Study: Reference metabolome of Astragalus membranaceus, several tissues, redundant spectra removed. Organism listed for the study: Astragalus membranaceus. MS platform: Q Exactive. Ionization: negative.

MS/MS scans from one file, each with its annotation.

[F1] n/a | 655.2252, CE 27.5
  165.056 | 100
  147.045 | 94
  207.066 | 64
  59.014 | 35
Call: Composition C30H39O16-; not identified further. Estimated probability 0.95.
Assigned peaks: 59.014: C2H3O2-; 147.045: C9H7O2-; 165.056: C9H9O3-; 207.066: C11H11O4-

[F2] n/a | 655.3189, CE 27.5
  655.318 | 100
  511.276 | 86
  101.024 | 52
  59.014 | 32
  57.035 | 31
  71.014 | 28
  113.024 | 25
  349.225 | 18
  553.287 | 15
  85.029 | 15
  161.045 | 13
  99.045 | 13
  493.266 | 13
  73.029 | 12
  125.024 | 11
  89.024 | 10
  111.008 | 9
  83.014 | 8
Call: Ion formula probably C29H51O16-. Estimated probability 0.82.
Assigned peaks: 57.035: C3H5O-; 59.014: C2H3O2-; 71.014: C3H3O2-; 73.029: C3H5O2-; 83.014: C4H3O2-; 85.029: C4H5O2-; 89.024: C3H5O3-; 99.045: C5H7O2-; 101.024: C4H5O3-; 111.008: C5H3O3-; 113.024: C5H5O3-; 125.024: C6H5O3-; 161.045: C6H9O5-; 349.225: C17H33O7-; 493.266: C23H41O11-; 511.276: C23H43O12-; 553.287: C25H45O13-; 655.318: C29H51O16- precursor

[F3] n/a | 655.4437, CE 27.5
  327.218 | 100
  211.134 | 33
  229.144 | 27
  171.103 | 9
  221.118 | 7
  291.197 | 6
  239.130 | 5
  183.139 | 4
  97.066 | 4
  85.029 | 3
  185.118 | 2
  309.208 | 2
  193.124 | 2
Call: Composition C36H63O10-; not identified further. Likely class: Fatty Acyls. Estimated probability 1.00.
Assigned peaks: 171.103: C9H15O3-; 183.139: C11H19O2-; 211.134: C12H19O3-; 221.118: C13H17O3-; 229.144: C12H21O4-; 239.130: C13H19O4-; 291.197: C18H27O3-; 327.218: C18H31O5-

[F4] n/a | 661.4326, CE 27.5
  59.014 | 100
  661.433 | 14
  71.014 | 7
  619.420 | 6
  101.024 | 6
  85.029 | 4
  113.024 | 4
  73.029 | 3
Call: Best formula C38H62O9 as [M-H]-; not identified further.
Assigned peaks: 59.014: C2H3O2-; 71.014: C3H3O2-; 85.029: C4H5O2-; 101.024: C4H5O3-; 113.024: C5H5O3-; 661.433: C38H61O9- precursor

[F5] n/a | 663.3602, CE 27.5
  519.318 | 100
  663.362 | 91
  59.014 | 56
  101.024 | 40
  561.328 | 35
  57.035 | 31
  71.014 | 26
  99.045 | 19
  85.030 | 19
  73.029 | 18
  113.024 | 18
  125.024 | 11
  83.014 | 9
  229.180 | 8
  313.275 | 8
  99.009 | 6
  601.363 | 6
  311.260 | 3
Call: Composition C32H55O14-; not identified further. Estimated probability 0.97.
Assigned peaks: 57.035: C3H5O-; 59.014: C2H3O2-; 71.014: C3H3O2-; 73.029: C3H5O2-; 83.014: C4H3O2-; 85.030: C4H5O2-; 99.009: C4H3O3-; 99.045: C5H7O2-; 101.024: C4H5O3-; 113.024: C5H5O3-; 125.024: C6H5O3-; 229.180: C13H25O3-; 313.275: C19H37O3-; 519.318: C26H47O10-; 561.328: C28H49O11-; 663.362: C32H55O14- precursor

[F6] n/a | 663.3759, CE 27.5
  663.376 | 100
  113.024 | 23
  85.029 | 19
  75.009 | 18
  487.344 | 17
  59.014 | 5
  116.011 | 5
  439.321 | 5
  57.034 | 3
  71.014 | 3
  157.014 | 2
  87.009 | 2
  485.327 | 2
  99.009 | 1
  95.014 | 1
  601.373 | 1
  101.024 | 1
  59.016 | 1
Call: Level 3: related to the [M-H]- ion of Olean-12-en-28-oic acid, 3-(beta-D-glucopyranuronosyloxy)-23-hydroxy-, (3beta,5xi,9xi,18xi)-, CC1(C)CCC2(C(=O)O)CCC3(C)C(=CCC4C5(C)CCC(OC6OC(C(=O)O)C(O)C(O)C6O)C(C)(CO)C5CCC43C)C2C1, with +O (+15.9949 Da). That gives C36H56O11 ([M-H]-). Suggests an extra oxygen (hydroxylated or oxidized form).
Assigned peaks: 57.034: C3H5O-; 59.014: C2H3O2-; 71.014: C3H3O2-; 75.009: C2H3O3-; 85.029: C4H5O2-; 87.009: C3H3O3-; 95.014: C5H3O2-; 99.009: C4H3O3-; 101.024: C4H5O3-; 113.024: C5H5O3-; 157.014: C6H5O5-; 439.321: C29H43O3-; 485.327: C30H45O5-; 487.344: C30H47O5-; 663.376: C36H55O11- precursor

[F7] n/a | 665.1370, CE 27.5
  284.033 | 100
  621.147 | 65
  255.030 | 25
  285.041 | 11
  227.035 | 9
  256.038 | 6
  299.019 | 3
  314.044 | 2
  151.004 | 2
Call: Ion C29H29O18-, likely [M-H]- of C29H30O18; structure open. Likely class: Flavonoids. Estimated probability 0.99.
Assigned peaks: 227.035: C13H7O4-; 284.033: C15H8O6-•; 285.041: C15H9O6-; 621.147: C28H29O16-

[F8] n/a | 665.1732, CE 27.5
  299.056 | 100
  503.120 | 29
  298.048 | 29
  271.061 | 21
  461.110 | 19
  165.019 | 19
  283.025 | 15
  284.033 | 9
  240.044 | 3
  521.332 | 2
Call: Ion C30H33O17-, likely [M-H]- of C30H34O17; structure open. Likely class: Flavonoids. Estimated probability 1.00.
Assigned peaks: 165.019: C8H5O4-; 271.061: C15H11O5-; 298.048: C16H10O6-•; 299.056: C16H11O6-; 461.110: C22H21O11-; 503.120: C24H23O12-
Possible structures (probability): COc1cc(O)c2c(=O)c(OC3OC(CO)C(O)C(O)C3O)c(-c3ccc(OC4OC(COC(C)=O)C(O)C(O)C4O)cc3)oc2c1 as [M-H]- (in silico) 15%; Oxytroflavoside D, COc1cc(O)c2c(=O)c(OC3OC(COC(=O)CC(C)(O)CC(=O)O)C(O)C(O)C3O)c(-c3ccc(O)cc3)oc2c1 as [M+CH3COO]- 6%; COc1cc(O)c2c(=O)c(OC3OC(COC(C)=O)C(O)C(O)C3O)c(-c3ccc(OC4OC(CO)C(O)C(O)C4O)cc3)oc2c1 as [M-H]- (in silico) 5%; other 74%

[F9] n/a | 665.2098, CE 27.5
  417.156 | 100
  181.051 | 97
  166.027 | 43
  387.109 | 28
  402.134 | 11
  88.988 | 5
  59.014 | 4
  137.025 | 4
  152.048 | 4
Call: Ion C31H37O16-, likely [M-H]- of C31H38O16; structure open. Likely class: Lignan glycosides. Estimated probability 0.95.
Assigned peaks: 59.014: C2H3O2-; 88.988: C2HO4-; 166.027: C8H6O4-•; 181.051: C9H9O4-; 387.109: C20H19O8-; 402.134: C21H22O8-•; 417.156: C22H25O8-
Possible structures for C31H38O16 [M-H]- (probability): COc1cc(C2OCC3C(c4cc(OC)c(OC5OC(COC(=O)CC(=O)O)C(O)C(O)C5O)c(OC)c4)OCC23)cc(OC)c1O (in silico) 16%; other 84%

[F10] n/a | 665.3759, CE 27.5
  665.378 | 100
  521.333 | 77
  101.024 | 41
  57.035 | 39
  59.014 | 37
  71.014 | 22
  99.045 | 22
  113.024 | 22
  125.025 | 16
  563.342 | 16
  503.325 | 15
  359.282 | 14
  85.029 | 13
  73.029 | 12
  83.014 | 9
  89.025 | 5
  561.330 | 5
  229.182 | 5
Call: Ion C32H57O14-, likely [M-H]- of C32H58O14; structure open. Estimated probability 0.97.
Assigned peaks: 57.035: C3H5O-; 59.014: C2H3O2-; 71.014: C3H3O2-; 73.029: C3H5O2-; 83.014: C4H3O2-; 85.029: C4H5O2-; 89.025: C3H5O3-; 99.045: C5H7O2-; 101.024: C4H5O3-; 113.024: C5H5O3-; 125.025: C6H5O3-; 229.182: C13H25O3-; 359.282: C20H39O5-; 521.333: C26H49O10-; 561.330: C28H49O11-; 665.378: C32H57O14- precursor

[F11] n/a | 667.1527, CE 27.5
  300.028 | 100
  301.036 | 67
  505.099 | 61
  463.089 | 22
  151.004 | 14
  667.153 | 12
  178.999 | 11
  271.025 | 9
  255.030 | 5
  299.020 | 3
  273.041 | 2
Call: Ion C29H31O18-, likely [M-H]- of C29H32O18; structure open. Likely class: Flavonoids. Estimated probability 0.98.
Assigned peaks: 300.028: C15H8O7-•; 301.036: C15H9O7-; 463.089: C21H19O12-; 505.099: C23H21O13-; 667.153: C29H31O18- precursor

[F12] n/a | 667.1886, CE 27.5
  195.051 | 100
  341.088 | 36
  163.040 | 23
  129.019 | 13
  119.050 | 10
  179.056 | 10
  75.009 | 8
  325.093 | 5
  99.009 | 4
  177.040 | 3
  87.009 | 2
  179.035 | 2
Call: Composition C30H35O17-; not identified further. Estimated probability 1.00.
Assigned peaks: 75.009: C2H3O3-; 119.050: C8H7O-; 129.019: C5H5O4-; 163.040: C9H7O3-; 179.056: C6H11O6-; 195.051: C6H11O7-; 325.093: C15H17O8-; 341.088: C15H17O9-

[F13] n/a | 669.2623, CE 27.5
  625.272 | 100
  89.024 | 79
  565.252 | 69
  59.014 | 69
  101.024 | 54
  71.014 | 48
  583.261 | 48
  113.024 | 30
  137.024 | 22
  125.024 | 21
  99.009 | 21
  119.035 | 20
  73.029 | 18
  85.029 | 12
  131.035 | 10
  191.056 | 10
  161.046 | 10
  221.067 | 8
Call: Ion C28H45O18-, likely [M-H]- of C28H46O18; structure open. Estimated probability 0.93.
Assigned peaks: 59.014: C2H3O2-; 71.014: C3H3O2-; 73.029: C3H5O2-; 85.029: C4H5O2-; 89.024: C3H5O3-; 99.009: C4H3O3-; 101.024: C4H5O3-; 113.024: C5H5O3-; 119.035: C4H7O4-; 125.024: C6H5O3-; 131.035: C5H7O4-; 137.024: C7H5O3-; 161.046: C6H9O5-; 191.056: C7H11O6-; 221.067: C8H13O7-; 565.252: C25H41O14-; 583.261: C25H43O15-; 625.272: C27H45O16-

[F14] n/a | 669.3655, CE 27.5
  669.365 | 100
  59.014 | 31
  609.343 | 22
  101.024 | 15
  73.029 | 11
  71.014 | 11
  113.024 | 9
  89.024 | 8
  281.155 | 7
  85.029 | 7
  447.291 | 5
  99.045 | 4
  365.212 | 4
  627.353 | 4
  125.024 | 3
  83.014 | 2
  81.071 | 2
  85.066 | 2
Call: Ion formula probably C38H53O10-. Estimated probability 0.58.
Assigned peaks: 59.014: C2H3O2-; 71.014: C3H3O2-; 73.029: C3H5O2-; 81.071: C6H9-; 83.014: C4H3O2-; 85.029: C4H5O2-; 85.066: C5H9O-; 89.024: C3H5O3-; 99.045: C5H7O2-; 101.024: C4H5O3-; 113.024: C5H5O3-; 125.024: C6H5O3-; 281.155: C19H21O2-; 365.212: C24H29O3-; 447.291: C30H39O3-; 609.343: C36H49O8-; 627.353: C36H51O9-; 669.365: C38H53O10- precursor

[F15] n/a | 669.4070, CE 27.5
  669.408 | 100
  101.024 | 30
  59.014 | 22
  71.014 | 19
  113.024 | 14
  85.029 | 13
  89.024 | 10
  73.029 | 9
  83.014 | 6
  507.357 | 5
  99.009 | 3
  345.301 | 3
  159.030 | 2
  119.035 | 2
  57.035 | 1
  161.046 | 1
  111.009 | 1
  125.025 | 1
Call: Ion C32H61O14-, likely [M-H]- of C32H62O14; structure open. Estimated probability 0.94.
Assigned peaks: 57.035: C3H5O-; 59.014: C2H3O2-; 71.014: C3H3O2-; 73.029: C3H5O2-; 83.014: C4H3O2-; 85.029: C4H5O2-; 89.024: C3H5O3-; 99.009: C4H3O3-; 101.024: C4H5O3-; 113.024: C5H5O3-; 119.035: C4H7O4-; 159.030: C6H7O5-; 161.046: C6H9O5-; 345.301: C20H41O4-; 669.408: C32H61O14- precursor

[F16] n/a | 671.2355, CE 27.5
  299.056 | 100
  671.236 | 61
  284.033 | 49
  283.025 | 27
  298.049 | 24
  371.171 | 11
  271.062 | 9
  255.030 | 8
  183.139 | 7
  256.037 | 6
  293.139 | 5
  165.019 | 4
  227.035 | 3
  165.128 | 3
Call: Ion C34H39O14-, likely [M-H]- of C34H40O14; structure open. Estimated probability 0.96.
Assigned peaks: 165.019: C8H5O4-; 183.139: C11H19O2-; 271.062: C15H11O5-; 284.033: C15H8O6-•; 293.139: C16H21O5-; 298.049: C16H10O6-•; 299.056: C16H11O6-; 371.171: C18H27O8-; 671.236: C34H39O14- precursor

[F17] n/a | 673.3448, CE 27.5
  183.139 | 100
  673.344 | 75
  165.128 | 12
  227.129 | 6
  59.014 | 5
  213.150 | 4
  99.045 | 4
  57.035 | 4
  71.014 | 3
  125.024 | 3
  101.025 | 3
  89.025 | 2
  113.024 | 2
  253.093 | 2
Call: Ion C33H53O14-, likely [M-H]- of C33H54O14; structure open. Estimated probability 0.94.
Assigned peaks: 59.014: C2H3O2-; 99.045: C5H7O2-; 165.128: C11H17O-; 183.139: C11H19O2-; 213.150: C12H21O3-; 227.129: C12H19O4-; 673.344: C33H53O14- precursor

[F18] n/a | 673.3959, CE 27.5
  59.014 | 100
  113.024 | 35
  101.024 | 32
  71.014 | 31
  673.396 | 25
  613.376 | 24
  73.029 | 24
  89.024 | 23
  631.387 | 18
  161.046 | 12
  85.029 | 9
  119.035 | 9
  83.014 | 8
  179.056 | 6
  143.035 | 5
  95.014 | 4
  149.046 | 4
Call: Composition C38H57O10-; not identified further. Estimated probability 0.99.
Assigned peaks: 59.014: C2H3O2-; 71.014: C3H3O2-; 73.029: C3H5O2-; 83.014: C4H3O2-; 85.029: C4H5O2-; 89.024: C3H5O3-; 95.014: C5H3O2-; 101.024: C4H5O3-; 113.024: C5H5O3-; 119.035: C4H7O4-; 143.035: C6H7O4-; 161.046: C6H9O5-; 179.056: C6H11O6-; 613.376: C36H53O8-; 631.387: C36H55O9-; 673.396: C38H57O10- precursor

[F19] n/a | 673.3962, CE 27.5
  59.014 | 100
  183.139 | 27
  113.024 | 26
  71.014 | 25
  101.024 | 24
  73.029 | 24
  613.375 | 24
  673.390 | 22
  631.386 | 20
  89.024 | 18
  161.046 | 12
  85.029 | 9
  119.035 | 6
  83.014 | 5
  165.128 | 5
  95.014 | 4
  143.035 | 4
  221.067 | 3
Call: Composition C38H57O10-; not identified further. Estimated probability 0.99.
Assigned peaks: 59.014: C2H3O2-; 71.014: C3H3O2-; 73.029: C3H5O2-; 83.014: C4H3O2-; 85.029: C4H5O2-; 89.024: C3H5O3-; 101.024: C4H5O3-; 113.024: C5H5O3-; 119.035: C4H7O4-; 161.046: C6H9O5-; 165.128: C11H17O-; 183.139: C11H19O2-; 613.375: C36H53O8-; 631.386: C36H55O9-; 673.390: C38H57O10- precursor

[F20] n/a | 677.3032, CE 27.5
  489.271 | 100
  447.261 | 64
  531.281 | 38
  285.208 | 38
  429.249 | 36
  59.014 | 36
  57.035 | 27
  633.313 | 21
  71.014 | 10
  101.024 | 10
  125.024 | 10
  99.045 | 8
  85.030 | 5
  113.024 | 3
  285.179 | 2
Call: Composition C31H49O16-; not identified further. Estimated probability 0.94.
Assigned peaks: 57.035: C3H5O-; 59.014: C2H3O2-; 71.014: C3H3O2-; 85.030: C4H5O2-; 99.045: C5H7O2-; 101.024: C4H5O3-; 125.024: C6H5O3-; 285.208: C16H29O4-; 429.249: C22H37O8-; 447.261: C22H39O9-; 489.271: C24H41O10-; 531.281: C26H43O11-; 633.313: C30H49O14-
